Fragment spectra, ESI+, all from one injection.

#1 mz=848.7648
* 95.085: 1578 [C7H11+]
* 97.100: 429 [C7H13+]
* 109.101: 983 [C8H13+]
* 121.100: 403 [C9H13+]
* 123.117: 801 [C9H15+]
* 137.132: 353
* 234.823: 254
* 239.236: 1183 [C16H31O+]
* 245.228: 333
* 263.236: 801 [C18H31O+]
* 313.273: 516 [C19H37O3+]
* 316.384: 253
* 321.009: 258
* 337.270: 337
* 345.900: 258
* 384.019: 251
* 549.485: 2313 [C35H65O4+]
* 551.501: 4426 [C35H67O4+]
* 575.502: 9999 [C37H67O4+]
* 577.516: 1108 [C37H69O4+]
* 673.447: 284
* 802.429: 293
* 841.613: 308
Assignment: [M+NH4]+ of TG 50:2, C53H98O6 (rule-based lipid annotation). Sum composition; the individual chains are not resolved. Retention time: 27.6 min.

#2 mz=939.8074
* 95.085: 9999 [C7H11+]
* 109.101: 5916 [C8H13+]
* 117.941: 3120
* 121.101: 8057 [C9H13+]
* 123.116: 4069 [C9H15+]
* 158.045: 2708 [C6H8NO4+]
* 174.824: 2723
* 202.902: 2806
* 291.231: 8930 [C19H31O2+]
* 336.922: 2887
* 499.128: 2537
* 590.515: 4817 [C40H66N2O+•]
* 641.554: 3782
* 642.546: 6464 [C41H72NO4+]
* 652.517: 3846 [C41H68N2O4+•]
* 733.994: 2836
* 834.354: 3073
* 918.167: 2747
* 920.744: 2603
Assignment: The ion is C59H107N2O6+. Another ion of the same compound would help confirm this. (p = 0.90). Retention time: 27.4 min.

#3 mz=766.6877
* 95.085: 2722 [C7H11+]
* 97.101: 884 [C7H13+]
* 109.101: 1843 [C8H13+]
* 111.116: 443 [C8H15+]
* 121.101: 899 [C9H13+]
* 123.117: 1042 [C9H15+]
* 135.117: 853 [C10H15+]
* 137.132: 742 [C10H17+]
* 149.132: 322
* 155.143: 1160 [C10H19O+]
* 163.148: 496 [C12H19+]
* 183.174: 582 [C12H23O+]
* 211.205: 648 [C14H27O+]
* 237.221: 394
* 239.236: 1251 [C16H31O+]
* 247.241: 392
* 265.252: 1053 [C18H33O+]
* 313.273: 836 [C19H37O3+]
* 465.393: 1127 [C29H53O4+]
* 467.408: 7280 [C29H55O4+]
* 493.424: 9999 [C31H57O4+]
* 495.440: 2600 [C31H59O4+]
* 521.455: 3745 [C33H61O4+]
* 523.471: 1493 [C33H63O4+]
* 549.486: 2588 [C35H65O4+]
* 551.502: 1725 [C35H67O4+]
* 577.517: 4440 [C37H69O4+ (C10H23NO2 lost)]
* 605.549: 531 [C39H73O4+ (C8H19NO2 lost)]
Assignment: Lipid: TG 44:1 (C47H88O6, [M+NH4]+). Retention time: 26.5 min.

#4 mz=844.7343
* 93.069: 1483 [C7H9+]
* 95.085: 3271 [C7H11+]
* 97.101: 1028 [C7H13+]
* 107.085: 1360 [C8H11+]
* 109.101: 2191 [C8H13+]
* 121.101: 3029 [C9H13+]
* 123.116: 1842 [C9H15+]
* 135.116: 2113 [C10H15+]
* 137.132: 904 [C10H17+]
* 149.132: 1383 [C11H17+]
* 161.132: 793 [C12H17+]
* 163.148: 1393 [C12H19+]
* 237.221: 1500 [C16H29O+]
* 243.210: 1421 [C18H27+]
* 261.221: 1557 [C18H29O+]
* 263.236: 987 [C18H31O+]
* 265.252: 808 [C18H33O+]
* 311.258: 1118 [C19H35O3+]
* 313.272: 1142 [C19H37O3+]
* 337.272: 870 [C21H37O3+]
* 545.454: 2563 [C35H61O4+]
* 547.470: 6308 [C35H63O4+]
* 549.486: 9999 [C35H65O4+]
* 571.471: 5200 [C37H63O4+]
* 573.486: 5551 [C37H65O4+]
* 575.503: 1784 [C37H67O4+]
* 599.502: 3586 [C39H67O4+]
* 601.516: 996 [C39H69O4+]
Assignment: Level 3: TG 50:4 | C53H94O6 | [M+NH4]+. Retention time: 26.7 min.

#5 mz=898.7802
* 93.069: 352
* 95.085: 1637 [C7H11+]
* 97.101: 468 [C7H13+]
* 105.069: 202
* 107.085: 456 [C8H11+]
* 109.101: 1179 [C8H13+]
* 111.116: 260
* 119.085: 279
* 121.101: 939 [C9H13+]
* 123.116: 788 [C9H15+]
* 133.101: 372
* 135.116: 829 [C10H15+]
* 137.132: 441 [C10H17+]
* 147.117: 336
* 149.132: 679 [C11H17+]
* 151.148: 256
* 161.132: 464 [C12H17+]
* 163.148: 389
* 175.148: 404 [C13H19+]
* 245.225: 555 [C18H29+]
* 247.242: 328
* 263.236: 1570 [C18H31O+]
* 265.252: 1083 [C18H33O+]
* 337.272: 483 [C21H37O3+]
* 339.287: 433 [C21H39O3+]
* 599.501: 5385 [C39H67O4+]
* 601.517: 9999 [C39H69O4+]
Assignment: Level 3: TG 54:5 | C57H100O6 | [M+NH4]+. Sum composition; the individual chains are not resolved. Retention time: 27.1 min.

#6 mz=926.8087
* 93.069: 1640 [C7H9+]
* 95.085: 4804 [C7H11+]
* 97.101: 1625 [C7H13+]
* 107.085: 1481 [C8H11+]
* 109.101: 3466 [C8H13+]
* 121.101: 3215 [C9H13+]
* 123.117: 2127 [C9H15+]
* 133.101: 1146 [C10H13+]
* 135.117: 2761 [C10H15+]
* 137.132: 1078 [C10H17+]
* 149.132: 1765 [C11H17+]
* 163.148: 1344 [C12H19+]
* 263.237: 1892 [C18H31O+]
* 265.252: 2761 [C18H33O+]
* 291.268: 1039 [C20H35O+]
* 339.289: 1344 [C21H39O3+]
* 578.521: 1393
* 579.526: 1218
* 599.502: 2417 [C39H67O4+]
* 600.506: 1096
* 601.518: 5248 [C39H69O4+]
* 602.522: 2309
* 603.533: 3379 [C39H71O4+]
* 604.537: 2010
* 627.533: 9999 [C41H71O4+]
* 628.537: 4721
* 629.549: 9023 [C41H73O4+]
* 630.553: 4221
Assignment: triacylglycerol; TG 56:5; C59H104O6; [M+NH4]+. Retention time: 27.6 min.

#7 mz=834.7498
* 95.085: 3769 [C7H11+]
* 97.101: 1244 [C7H13+]
* 109.100: 2459 [C8H13+]
* 111.117: 961 [C8H15+]
* 121.101: 2114 [C9H13+]
* 123.117: 1518 [C9H15+]
* 125.132: 462 [C9H17+]
* 135.116: 2428 [C10H15+]
* 137.132: 861 [C10H17+]
* 149.133: 1007 [C11H17+]
* 219.209: 435
* 225.222: 641
* 237.221: 2030 [C16H29O+]
* 239.236: 738 [C16H31O+]
* 251.238: 848
* 263.236: 923 [C18H31O+]
* 265.251: 1183
* 535.470: 9999 [C34H63O4+]
* 537.486: 6323 [C34H65O4+]
* 547.470: 1365 [C35H63O4+]
* 549.484: 7016 [C35H65O4+]
* 561.486: 9149 [C36H65O4+]
* 563.501: 8930 [C36H67O4+]
* 575.501: 7821 [C37H67O4+]
* 577.520: 857
* 589.517: 3120 [C38H69O4+]
* 603.533: 736 [C39H71O4+]
* 684.066: 475
Assignment: Lipid: TG 49:2 (C52H96O6, [M+NH4]+). Sum composition; the individual chains are not resolved. Retention time: 27.2 min.

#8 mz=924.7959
* 91.054: 2666 [C7H7+]
* 93.069: 1515 [C7H9+]
* 95.085: 3498 [C7H11+]
* 105.069: 2171 [C8H9+]
* 107.085: 1379 [C8H11+]
* 109.101: 2472 [C8H13+]
* 117.069: 1378 [C9H9+]
* 119.085: 2724 [C9H11+]
* 121.101: 2303 [C9H13+]
* 123.116: 1286 [C9H15+]
* 131.085: 1684 [C10H11+]
* 133.101: 2671 [C10H13+]
* 135.116: 1727 [C10H15+]
* 147.116: 1487 [C11H15+]
* 171.116: 1203 [C13H15+]
* 203.179: 4299 [C15H23+]
* 265.252: 1438 [C18H33O+]
* 269.225: 1968 [C20H29+]
* 287.236: 1393 [C20H31O+]
* 337.273: 1784 [C21H37O3+]
* 339.288: 2942 [C21H39O3+]
* 341.304: 2678 [C21H41O3+]
* 577.517: 1850 [C37H69O4+]
* 603.533: 9999 [C39H71O4+]
* 604.537: 2942
* 623.502: 1443 [C41H67O4+]
* 625.517: 2218 [C41H69O4+]
* 627.533: 1658 [C41H71O4+]
Assignment: triacylglycerol; TG 56:6; C59H102O6; [M+NH4]+. Retention time: 27.5 min.

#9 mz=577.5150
* 93.069: 970 [C7H9+]
* 95.085: 7363 [C7H11+]
* 96.088: 659
* 97.101: 2981 [C7H13+]
* 107.085: 1012 [C8H11+]
* 109.101: 4882 [C8H13+]
* 110.104: 569
* 111.116: 1398 [C8H15+]
* 121.101: 2856 [C9H13+]
* 123.117: 2489 [C9H15+]
* 124.120: 377
* 125.132: 380 [C9H17+]
* 135.117: 3008 [C10H15+]
* 136.120: 336
* 137.132: 1245 [C10H17+]
* 139.111: 338 [C9H15O+]
* 149.132: 1493 [C11H17+]
* 151.148: 844 [C11H19+]
* 153.127: 361 [C10H17O+]
* 163.148: 645 [C12H19+]
* 165.163: 640 [C12H21+]
* 221.226: 364 [C16H29+]
* 239.236: 1688 [C16H31O+]
* 240.240: 333
* 247.242: 1172 [C18H31+]
* 265.252: 2352 [C18H33O+]
* 266.255: 409
* 577.516: 9999 [C37H69O4+ precursor]
Assignment: The ion is C37H69O4+. (p = 1.00). Retention time: 27.6 min.

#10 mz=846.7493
* 93.069: 596 [C7H9+]
* 95.085: 2531 [C7H11+]
* 97.101: 740 [C7H13+]
* 107.085: 625 [C8H11+]
* 109.100: 1688 [C8H13+]
* 111.116: 448 [C8H15+]
* 121.101: 1101 [C9H13+]
* 123.116: 1091 [C9H15+]
* 133.101: 485 [C10H13+]
* 135.117: 1200 [C10H15+]
* 137.132: 843 [C10H17+]
* 149.132: 495 [C11H17+]
* 161.132: 404 [C12H17+]
* 163.147: 928 [C12H19+]
* 237.220: 413 [C16H29O+]
* 239.236: 1640 [C16H31O+]
* 243.210: 578 [C18H27+]
* 261.220: 1185 [C18H29O+]
* 263.237: 674 [C18H31O+]
* 313.273: 2120 [C19H37O3+]
* 339.288: 420 [C21H39O3+]
* 547.470: 1810 [C35H63O4+]
* 549.486: 4375 [C35H65O4+]
* 551.501: 5102 [C35H67O4+]
* 573.485: 9999 [C37H65O4+]
* 575.502: 3689 [C37H67O4+]
* 577.517: 1189 [C37H69O4+]
* 601.516: 973 [C39H69O4+]
Assignment: triacylglycerol; TG 50:3; C53H96O6; [M+NH4]+. Retention time: 27.2 min.

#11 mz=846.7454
* 93.070: 258
* 95.085: 1212 [C7H11+]
* 97.100: 488 [C7H13+]
* 109.101: 855 [C8H13+]
* 111.116: 352
* 121.101: 1133 [C9H13+]
* 123.116: 478 [C9H15+]
* 135.117: 1466 [C10H15+]
* 137.133: 603 [C10H17+]
* 149.132: 797 [C11H17+]
* 219.209: 440
* 237.220: 1654 [C16H29O+]
* 265.252: 778 [C18H33O+]
* 278.224: 281
* 280.199: 249
* 310.183: 227
* 311.259: 477
* 412.838: 244
* 507.113: 265
* 547.470: 6381 [C35H63O4+]
* 549.486: 345
* 573.479: 330
* 575.502: 9999 [C37H67O4+]
* 601.512: 373
* 603.514: 263
* 674.464: 268
* 768.726: 261
* 809.477: 261
Assignment: Ion C53H100NO6+, likely [M+NH4]+ of C53H96O6; structure open. (p = 0.95). Retention time: 26.9 min.

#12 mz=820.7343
* 93.069: 354
* 95.085: 2401 [C7H11+]
* 97.101: 725 [C7H13+]
* 109.101: 2058 [C8H13+]
* 111.117: 556 [C8H15+]
* 121.100: 682 [C9H13+]
* 123.117: 1510 [C9H15+]
* 135.116: 705 [C10H15+]
* 137.132: 693 [C10H17+]
* 149.132: 596 [C11H17+]
* 151.147: 403 [C11H19+]
* 163.148: 223
* 175.147: 294
* 193.197: 218
* 211.205: 1263 [C14H27O+]
* 237.221: 475 [C16H29O+]
* 239.236: 1185 [C16H31O+]
* 245.226: 392
* 263.236: 1086 [C18H31O+]
* 265.251: 444 [C18H33O+]
* 313.274: 354
* 521.455: 3049 [C33H61O4+]
* 523.470: 9442 [C33H63O4+]
* 547.470: 9999 [C35H63O4+]
* 549.485: 2983 [C35H65O4+]
* 575.502: 8344 [C37H67O4+]
* 577.519: 1009 [C37H69O4+]
* 603.534: 544 [C39H71O4+]
Assignment: triacylglycerol; TG 48:2; C51H94O6; [M+NH4]+. Retention time: 27.1 min.

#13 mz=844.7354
* 91.054: 1551 [C7H7+]
* 93.069: 1079 [C7H9+]
* 95.085: 3813 [C7H11+]
* 105.070: 1152 [C8H9+]
* 109.101: 2469 [C8H13+]
* 119.085: 2130 [C9H11+]
* 121.101: 1438 [C9H13+]
* 123.116: 1379 [C9H15+]
* 131.085: 1104 [C10H11+]
* 133.101: 1618 [C10H13+]
* 135.117: 1359 [C10H15+]
* 161.132: 1205 [C12H17+]
* 203.179: 2505 [C15H23+]
* 211.204: 1051
* 239.236: 1898 [C16H31O+]
* 269.226: 1527 [C20H29+]
* 285.241: 2529 [C17H33O3+]
* 287.235: 1142 [C20H31O+]
* 313.272: 3798 [C19H37O3+]
* 523.470: 9999 [C33H63O4+]
* 545.454: 1387 [C35H61O4+]
* 547.467: 1044
* 549.490: 1286
* 551.498: 2202
* 571.471: 5580 [C37H63O4+]
* 575.502: 1250 [C37H67O4+]
* 577.517: 4726 [C37H69O4+]
* 599.502: 2189 [C39H67O4+]
Assignment: Level 3: TG 50:4 | C53H94O6 | [M+NH4]+. Retention time: 26.9 min.

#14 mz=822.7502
* 95.085: 1338 [C7H11+]
* 97.101: 448 [C7H13+]
* 109.101: 1084 [C8H13+]
* 121.100: 500 [C9H13+]
* 123.116: 823 [C9H15+]
* 130.020: 255
* 135.118: 401
* 153.052: 343
* 179.849: 282
* 202.940: 307
* 209.995: 300
* 218.171: 307
* 234.138: 313
* 239.236: 1169 [C16H31O+]
* 250.998: 294
* 252.071: 385
* 265.254: 654
* 335.866: 351
* 346.154: 312
* 456.881: 331
* 523.471: 5517 [C33H63O4+]
* 549.486: 9999 [C35H65O4+]
* 551.500: 2023 [C35H67O4+]
* 577.517: 5068 [C37H69O4+]
Assignment: triacylglycerol; TG 48:1; C51H96O6; [M+NH4]+. Retention time: 27.5 min.

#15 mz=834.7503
* 95.085: 2827 [C7H11+]
* 97.101: 861 [C7H13+]
* 109.101: 2236 [C8H13+]
* 111.116: 545 [C8H15+]
* 121.101: 954 [C9H13+]
* 123.116: 1422 [C9H15+]
* 135.116: 1015 [C10H15+]
* 137.132: 826 [C10H17+]
* 149.132: 532 [C11H17+]
* 151.148: 509 [C11H19+]
* 225.221: 1053 [C15H29O+]
* 239.236: 1154 [C16H31O+]
* 245.226: 503 [C18H29+]
* 263.236: 1108 [C18H31O+]
* 265.251: 604 [C18H33O+]
* 313.273: 1348 [C19H37O3+]
* 339.288: 808 [C21H39O3+]
* 535.470: 2737 [C34H63O4+]
* 537.486: 9999 [C34H65O4+]
* 547.470: 1283 [C35H63O4+]
* 549.486: 1681 [C35H65O4+]
* 551.503: 516 [C35H67O4+]
* 561.486: 9672 [C36H65O4+]
* 563.502: 2578 [C36H67O4+]
* 575.501: 7846 [C37H67O4+]
* 577.516: 2641 [C37H69O4+]
* 589.518: 1323 [C38H69O4+]
* 834.751: 556 [C52H100NO6+ precursor]
Assignment: triacylglycerol; TG 49:2; C52H96O6; [M+NH4]+. Retention time: 27.4 min.

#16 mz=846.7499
* 93.069: 1039 [C7H9+]
* 95.085: 3691 [C7H11+]
* 97.101: 1148 [C7H13+]
* 107.085: 991 [C8H11+]
* 109.101: 2435 [C8H13+]
* 121.101: 2044 [C9H13+]
* 123.116: 1516 [C9H15+]
* 133.101: 666 [C10H13+]
* 135.117: 1774 [C10H15+]
* 137.132: 849 [C10H17+]
* 149.132: 820 [C11H17+]
* 163.148: 1109 [C12H19+]
* 237.221: 746 [C16H29O+]
* 239.236: 2015 [C16H31O+]
* 243.210: 1176 [C18H27+]
* 261.220: 1106 [C18H29O+]
* 263.236: 702 [C18H31O+]
* 265.252: 1006 [C18H33O+]
* 313.273: 3733 [C19H37O3+]
* 523.470: 1972 [C33H63O4+]
* 547.470: 4194 [C35H63O4+]
* 549.486: 6186 [C35H65O4+]
* 551.501: 6542 [C35H67O4+]
* 573.486: 9999 [C37H65O4+]
* 575.502: 4668 [C37H67O4+]
* 577.517: 5405 [C37H69O4+]
* 579.532: 793 [C37H71O4+]
* 601.517: 1898 [C39H69O4+]
Assignment: Lipid: TG 50:3 (C53H96O6, [M+NH4]+). Retention time: 27.4 min.

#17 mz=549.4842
* 93.069: 346 [C7H9+]
* 95.085: 3220 [C7H11+]
* 97.101: 1460 [C7H13+]
* 99.080: 124
* 107.085: 440 [C8H11+]
* 109.101: 2326 [C8H13+]
* 111.080: 148 [C7H11O+]
* 111.116: 751 [C8H15+]
* 121.101: 1579 [C9H13+]
* 123.116: 1509 [C9H15+]
* 125.096: 130 [C8H13O+]
* 125.132: 150 [C9H17+]
* 135.117: 1526 [C10H15+]
* 137.132: 938 [C10H17+]
* 139.111: 157 [C9H15O+]
* 149.132: 764 [C11H17+]
* 151.148: 319 [C11H19+]
* 153.127: 193 [C10H17O+]
* 163.148: 310 [C12H19+]
* 165.163: 209 [C12H21+]
* 211.205: 673 [C14H27O+]
* 219.210: 617 [C16H27+]
* 221.226: 129
* 237.221: 1042 [C16H29O+]
* 239.236: 791 [C16H31O+]
* 247.242: 287 [C18H31+]
* 265.252: 590 [C18H33O+]
* 549.486: 9999 [C35H65O4+ precursor]
Assignment: The ion is C35H65O4+. (p = 0.99). Retention time: 27.5 min.

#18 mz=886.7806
* 93.069: 1182 [C7H9+]
* 95.085: 5322 [C7H11+]
* 97.101: 1966 [C7H13+]
* 107.085: 1203 [C8H11+]
* 109.101: 3620 [C8H13+]
* 111.116: 944 [C8H15+]
* 121.101: 2925 [C9H13+]
* 123.117: 2184 [C9H15+]
* 135.116: 2517 [C10H15+]
* 137.132: 1180 [C10H17+]
* 149.132: 2268 [C11H17+]
* 163.148: 1021 [C12H19+]
* 245.226: 890 [C18H29+]
* 251.236: 1853 [C17H31O+]
* 263.236: 2076 [C18H31O+]
* 265.252: 1744 [C18H33O+]
* 266.255: 870
* 325.271: 723
* 339.289: 830 [C21H39O3+]
* 587.501: 5815 [C38H67O4+]
* 588.505: 7382
* 589.517: 7538 [C38H69O4+]
* 590.520: 9999
* 599.499: 1874
* 600.504: 2661
* 601.517: 4970 [C39H69O4+]
* 602.520: 7255
* 870.758: 3340
Assignment: triacylglycerol; TG 53:4; C56H100O6; [M+NH4]+. Retention time: 27.3 min.

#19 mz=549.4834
* 93.069: 596 [C7H9+]
* 95.085: 4729 [C7H11+]
* 97.101: 2098 [C7H13+]
* 107.085: 633 [C8H11+]
* 109.101: 3142 [C8H13+]
* 111.080: 238 [C7H11O+]
* 111.116: 1133 [C8H15+]
* 121.101: 2336 [C9H13+]
* 123.116: 2066 [C9H15+]
* 125.096: 176
* 125.132: 235 [C9H17+]
* 135.117: 2198 [C10H15+]
* 137.132: 1240 [C10H17+]
* 139.112: 224 [C9H15O+]
* 149.132: 1066 [C11H17+]
* 151.148: 483 [C11H19+]
* 153.127: 241 [C10H17O+]
* 163.148: 422 [C12H19+]
* 165.163: 213 [C12H21+]
* 177.164: 207 [C13H21+]
* 211.205: 736 [C14H27O+]
* 219.210: 713 [C16H27+]
* 221.226: 197 [C16H29+]
* 237.221: 1417 [C16H29O+]
* 239.236: 871 [C16H31O+]
* 247.242: 356 [C18H31+]
* 265.252: 599 [C18H33O+]
* 549.486: 9999 [C35H65O4+ precursor]
Assignment: Ion C35H65O4+, likely [M+H-H2O]+ of C35H66O5; structure open. (p = 0.92). Retention time: 27.1 min.

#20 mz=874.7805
* 573.542: 232
* 575.547: 6987
* 577.512: 7284
* 601.538: 9999 [C36H73O6+]
* 603.516: 709
* 839.758: 781
* 857.754: 4904 [C55H101O6+ (NH3 lost)]
Assignment: Best ion formula, uncertain: C55H104NO6+. Retention time: 27.7 min.

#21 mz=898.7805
* 93.070: 1151 [C7H9+]
* 95.085: 3654 [C7H11+]
* 97.101: 907 [C7H13+]
* 107.085: 1290 [C8H11+]
* 109.101: 2507 [C8H13+]
* 119.085: 533 [C9H11+]
* 121.101: 2106 [C9H13+]
* 123.117: 1431 [C9H15+]
* 133.101: 1161 [C10H13+]
* 135.116: 2068 [C10H15+]
* 137.132: 590 [C10H17+]
* 149.132: 1384 [C11H17+]
* 151.147: 545 [C11H19+]
* 163.147: 1204 [C12H19+]
* 175.148: 735 [C13H19+]
* 245.226: 691 [C18H29+]
* 247.240: 655 [C18H31+]
* 261.218: 626
* 263.236: 1337 [C18H31O+]
* 265.251: 1852 [C18H33O+]
* 337.270: 1148
* 339.287: 1481
* 575.501: 2734 [C37H67O4+]
* 597.482: 730
* 599.502: 8539 [C39H67O4+]
* 601.517: 9999 [C39H69O4+]
* 603.533: 3857 [C39H71O4+]
* 625.516: 2367 [C41H69O4+]
Assignment: triacylglycerol; TG 54:5; C57H100O6; [M+NH4]+. Retention time: 27.3 min.

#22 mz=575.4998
* 91.054: 513 [C7H7+]
* 93.069: 1409 [C7H9+]
* 95.085: 7763 [C7H11+]
* 97.101: 1734 [C7H13+]
* 105.070: 518 [C8H9+]
* 107.085: 1227 [C8H11+]
* 109.101: 5273 [C8H13+]
* 111.080: 335 [C7H11O+]
* 111.116: 616 [C8H15+]
* 119.085: 547 [C9H11+]
* 121.101: 2103 [C9H13+]
* 123.117: 3374 [C9H15+]
* 133.101: 1052 [C10H13+]
* 135.117: 1786 [C10H15+]
* 137.132: 1831 [C10H17+]
* 147.117: 954 [C11H15+]
* 149.132: 1194 [C11H17+]
* 151.148: 727 [C11H19+]
* 153.127: 349 [C10H17O+]
* 161.132: 974 [C12H17+]
* 163.148: 831 [C12H19+]
* 175.148: 944 [C13H19+]
* 189.164: 350 [C14H21+]
* 239.236: 1485 [C16H31O+]
* 245.226: 944 [C18H29+]
* 263.236: 2602 [C18H31O+]
* 313.273: 349 [C19H37O3+]
* 575.502: 9999 [C37H67O4+ precursor]
Assignment: The ion is C37H67O4+. (p = 0.99). Retention time: 27.2 min.

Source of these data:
Instrument: LTQ Velos ETD
Study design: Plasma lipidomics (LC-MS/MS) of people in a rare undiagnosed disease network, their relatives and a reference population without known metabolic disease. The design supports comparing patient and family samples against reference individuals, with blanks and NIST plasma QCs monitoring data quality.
Method: LC-MS/MS lipidomics positive mode
Run type: pooled QC
Project: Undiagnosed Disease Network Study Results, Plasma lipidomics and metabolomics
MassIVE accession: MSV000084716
